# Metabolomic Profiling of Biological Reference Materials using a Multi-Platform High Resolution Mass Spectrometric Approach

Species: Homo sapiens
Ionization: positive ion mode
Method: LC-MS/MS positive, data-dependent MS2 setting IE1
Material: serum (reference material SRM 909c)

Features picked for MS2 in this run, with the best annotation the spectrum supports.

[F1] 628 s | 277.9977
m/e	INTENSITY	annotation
188.987	0.204	C8H7Cl2O+ (C2H3NO3 lost)
190.967	0.037
203.998	1.000	C8H8Cl2NO+ (C2H2O3 lost)
213.982	0.052	C9H6Cl2NO+ (CH2O2 + H2O lost)
214.967	0.036
227.028	0.024
231.992	0.469	C9H8Cl2NO2+ (CH2O2 lost)
232.976	0.057	C9H7Cl2O3+ (CH3NO lost)
250.004	0.064	C9H10Cl2NO3+ (CO lost)
264.787	0.024
What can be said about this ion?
Likely formula C10H9Cl2NO4 ([M+H]+, ion C10H10Cl2NO4+). (p = 0.94).
Possible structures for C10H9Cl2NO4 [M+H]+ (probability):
O=CNC(Cc1cc(Cl)c(O)c(Cl)c1)C(=O)O (in silico), p=21%
not listed, p=79%

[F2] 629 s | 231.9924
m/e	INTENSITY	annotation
125.016	0.023
132.044	0.066	C8H6NO+ (CH2Cl2O lost)
133.052	0.142	C8H7NO+•
140.026	0.043	C7H7ClN+ (C2HClO2 lost)
168.021	0.087	C8H7ClNO+ (CHClO lost)
169.029	0.183	C8H8ClNO+•
174.128	0.046
186.055	0.082
186.971	0.052	C8H5Cl2O+ (CH3NO lost)
188.987	0.525	C8H7Cl2O+ (HNCO lost)
203.998	1.000	C8H8Cl2NO+ (CO lost)
213.981	0.095	C9H6Cl2NO+ (H2O lost)
214.966	0.039
231.993	0.134	C9H8Cl2NO2+ (precursor)
What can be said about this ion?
Composition C9H8Cl2NO2+; not identified further. (p = 0.99) Co-elutes with F1, which gives this ion as a fragment: possibly formed in the source.

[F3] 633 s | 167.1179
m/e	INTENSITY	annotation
56.965	0.054
62.074	0.047
69.070	0.591	C5H9+ (C4H6N2O lost)
79.054	0.057	C6H7+ (C3H8N2O lost)
84.960	0.625
86.096	0.750	C5H12N+ (C4H3NO lost)
94.086	0.044
99.055	0.540	C4H7N2O+ (C5H8 lost)
102.970	0.132
107.086	0.108	C8H11+ (CH4N2O lost)
111.055	0.366	C5H7N2O+ (C4H8 lost)
121.065	0.056	C8H9O+ (CH6N2 lost)
121.084	0.055
121.102	0.088
124.051	0.060
125.107	0.052	C7H13N2+ (C2H2O lost)
125.954	0.051
125.986	0.066
143.997	0.052
149.023	0.119
149.097	0.081
167.118	1.000	C9H15N2O+ (precursor)
Best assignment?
Composition C9H15N2O+; not identified further. (p = 0.99)

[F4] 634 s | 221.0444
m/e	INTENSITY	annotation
65.911	0.052
149.024	1.000	C8H5O3+ (C3H4O2 lost)
175.112	0.076
192.872	0.054
203.209	0.059
Best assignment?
Composition C11H9O5+; not identified further. (p = 0.95).
Possible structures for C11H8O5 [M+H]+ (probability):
2-(1-hydroxyprop-2-ynoxycarbonyl)benzoic acid, C#CC(O)OC(=O)c1ccccc1C(=O)O, p=6%
C=CC(=O)OCC(=O)Oc1cc2ccc1o2, p=4%
not listed, p=90%

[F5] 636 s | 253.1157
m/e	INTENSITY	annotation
51.984	0.023
90.076	0.024
92.077	0.029
92.083	0.035
119.094	0.027
159.045	0.028
172.977	0.028
193.084	0.059	C9H14NaO3+ (CH4N2O lost)
210.110	0.188	C9H17NNaO3+ (HNCO lost)
236.089	0.408	C10H15NNaO4+ (NH3 lost)
253.116	1.000	C10H18N2NaO4+ (precursor)
Which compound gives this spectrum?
Composition C10H18N2NaO4+; not identified further. Likely class: Carboxylic acids and derivatives. (p = 0.92)

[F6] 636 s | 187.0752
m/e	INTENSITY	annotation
55.935	0.011
83.085	0.027
88.021	0.183
90.948	0.013
105.934	0.011
115.844	0.009
123.945	0.016
128.107	0.010
128.951	0.017
136.953	0.011
141.070	0.358	C11H9+ (CH2O2 lost)
142.068	0.009
146.962	0.014
153.956	0.013
163.940	0.025
169.065	0.429	C12H9O+ (H2O lost)
169.086	0.013
181.951	0.025
187.075	1.000	C12H11O2+ (precursor)
Best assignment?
Likely formula C12H10O2 ([M+H]+, ion C12H11O2+). (p = 0.99).
Possible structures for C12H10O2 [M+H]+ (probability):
biphenyl-2,3-diol, Oc1cccc(-c2ccccc2)c1O, p=22%
[1,1'-Biphenyl]-3,4-diol, Oc1ccc(-c2ccccc2)cc1O, p=8%
1-(1-hydroxynaphthalen-2-yl)ethanone, CC(=O)c1ccc2ccccc2c1O, p=5%
2,2'-Biphenol, Oc1ccccc1-c1ccccc1O, p=4%
not listed, p=61%

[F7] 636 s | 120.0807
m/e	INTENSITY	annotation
65.039	0.158	C5H5+ (C3H5N lost)
92.049	1.000	C6H6N+ (C2H4 lost)
103.054	0.025
110.060	0.026
120.081	0.113	C8H10N+ (precursor)
Best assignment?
Composition C8H10N+; not identified further. (p = 1.00)

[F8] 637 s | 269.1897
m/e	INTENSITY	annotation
81.070	0.025	C6H9+
95.086	0.033	C7H11+
97.065	0.054	C6H9O+
105.070	0.034	C8H9+
119.086	0.026	C9H11+
121.102	0.022	C9H13+
157.101	0.055	C12H13+
159.117	0.051	C12H15+
173.132	0.066	C13H17+ (C6H8O lost)
183.117	0.022	C14H15+ (C5H10O lost)
185.132	0.023	C14H17+ (C5H8O lost)
195.117	0.054	C15H15+ (C4H10O lost)
197.133	0.036	C15H17+ (C4H8O lost)
209.133	0.059	C16H17+ (C3H8O lost)
211.148	0.179	C16H19+ (C3H6O lost)
213.127	0.025	C15H17O+ (C4H8 lost)
225.164	0.040	C17H21+ (C2H4O lost)
227.142	0.030	C16H19O+ (C3H6 lost)
227.179	0.048	C17H23+ (C2H2O lost)
241.195	0.030	C18H25+ (CO lost)
251.179	0.220	C19H23+ (H2O lost)
269.190	1.000	C19H25O+ (precursor)
Best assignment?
Composition C19H25O+; not identified further. (p = 1.00)

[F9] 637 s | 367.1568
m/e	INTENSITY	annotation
81.070	0.032	C6H9+
97.065	0.072	C6H9O+
147.117	0.047	C11H15+
155.085	0.021	C12H11+
157.101	0.104	C12H13+
159.117	0.031	C12H15+
171.117	0.029	C13H15+
173.133	0.037	C13H17+
183.117	0.024	C14H15+
195.117	0.131	C15H15+
209.132	0.065	C16H17+
211.148	0.296	C16H19+
213.128	0.021	C15H17O+
225.163	0.036	C17H21+
227.180	0.040
241.195	0.028	C18H25+
251.179	0.340
269.190	1.000	C19H25O+ (H2O4S lost)
269.219	0.039
287.201	0.031	C19H27O2+ (SO3 lost)
301.105	0.021
367.158	0.280	C19H27O5S+ (precursor)
Annotation?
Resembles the [M+H]+ spectrum of testosterone sulfate (CC12CCC(=O)C=C1CCC1C2CCC2(C)C(OS(=O)(=O)O)CCC12, m/z 369.1730); the precursor differs by -H2. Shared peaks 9, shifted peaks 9. That gives C19H26O5S ([M+H]+). The scaffold is a hypothesis.

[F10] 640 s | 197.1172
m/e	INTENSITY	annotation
56.900	0.034
107.085	0.170	C8H11+ (C3H6O3 lost)
118.048	0.037
133.101	0.170	C10H13+ (CH2O2 + H2O lost)
135.117	0.349	C10H15+ (CH2O3 lost)
151.111	0.057	C10H15O+ (CH2O2 lost)
155.974	0.058
161.096	0.113	C11H13O+ (2 H2O lost)
162.043	0.103
169.036	0.098
179.106	0.789	C11H15O2+ (H2O lost)
197.117	1.000	C11H17O3+ (precursor)
What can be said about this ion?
Formula C11H16O3, ion [M+H]+. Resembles Loliolide (CC1(C)CC(O)CC2(C)OC(=O)C=C12) but not peak for peak; possibly an isomer. Class: Organoheterocyclic compounds / Benzofurans.

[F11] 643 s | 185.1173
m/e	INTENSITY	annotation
57.058	0.306
67.054	0.078	C5H7+
71.049	0.537	C4H7O+
72.883	0.060
79.054	0.141	C6H7+
81.070	0.130	C6H9+
83.085	0.081	C6H11+
85.028	0.140	C4H5O2+
93.070	0.224	C7H9+ (C3H8O3 lost)
107.085	0.231	C8H11+ (C2H6O3 lost)
121.101	0.530	C9H13+ (CH2O2 + H2O lost)
125.096	0.207	C8H13O+ (C2H4O2 lost)
126.091	0.149
139.112	1.000	C9H15O+ (CH2O2 lost)
141.138	0.154
144.052	0.114
149.097	0.415	C10H13O+ (2 H2O lost)
150.019	0.104
167.106	0.202	C10H15O2+ (H2O lost)
185.117	0.679	C10H17O3+ (precursor)
What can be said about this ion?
Composition C10H17O3+; not identified further. (p = 1.00)

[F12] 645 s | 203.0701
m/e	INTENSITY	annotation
115.054	0.637	C9H7+ (C3H4O3 lost)
117.076	0.020
143.049	1.000	C10H7O+ (C2H4O2 lost)
161.060	0.253	C10H9O2+ (C2H2O lost)
203.070	0.159	C12H11O3+ (precursor)
Identity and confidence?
Composition C12H11O3+; not identified further. (p = 1.00)
